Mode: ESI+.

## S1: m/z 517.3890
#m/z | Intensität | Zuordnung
67.055 | 20 | C5H7+
69.070 | 23 | C5H9+
81.070 | 32 | C6H9+
83.086 | 21 | C6H11+
87.044 | 17 | C4H7O2+
93.070 | 19 | C7H9+
95.086 | 29 | C7H11+
97.101 | 21 | C7H13+
236.134 | 20 | 
517.387 | 100 | C32H53O5+ (precursor)
What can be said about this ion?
Tentative composition C32H53O5+. Eluted at 7.0 min.

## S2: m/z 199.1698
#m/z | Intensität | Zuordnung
55.055 | 54 | C4H7+
69.070 | 59 | C5H9+
81.070 | 56 | C6H9+
83.086 | 100 | C6H11+
97.101 | 76 | C7H13+
107.086 | 65 | C8H11+ (loss of C4H12O2)
118.040 | 72 | 
159.067 | 75 | 
160.075 | 79 | 
163.148 | 99 | C12H19+ (loss of 2 H2O)
Identity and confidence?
Ion formula C12H23O2+; adduct and structure open. Eluted at 7.4 min.

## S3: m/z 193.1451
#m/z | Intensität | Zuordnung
70.065 | 53 | C4H8N+
85.076 | 48 | C4H9N2+
110.071 | 61 | C5H8N3+ (loss of C5H9N)
111.092 | 100 | C6H11N2+ (loss of C4H6N2)
112.087 | 83 | C5H10N3+ (loss of C5H7N)
136.087 | 93 | C7H10N3+ (loss of C3H7N)
151.098 | 55 | C7H11N4+ (loss of C3H6)
152.119 | 51 | C8H14N3+ (loss of C2H3N)
153.114 | 75 | C7H13N4+ (loss of C3H4)
177.114 | 76 | 
What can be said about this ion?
Tentative composition C10H17N4+. Eluted at 7.5 min.

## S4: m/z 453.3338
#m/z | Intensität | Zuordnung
85.072 | 4 | 
91.035 | 4 | 
117.912 | 4 | 
187.037 | 100 | C9H8NaO3+
188.040 | 11 | 
222.225 | 4 | 
306.241 | 4 | 
370.819 | 4 | 
409.153 | 4 | 
453.333 | 22 | C28H46NaO3+ (precursor)
Identity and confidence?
Ion formula C28H46NaO3+; adduct and structure open. This ion alone may not settle the call. Eluted at 8.1 min.

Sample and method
Organism or sample type: Homo sapiens
MS platform: Q Exactive
Study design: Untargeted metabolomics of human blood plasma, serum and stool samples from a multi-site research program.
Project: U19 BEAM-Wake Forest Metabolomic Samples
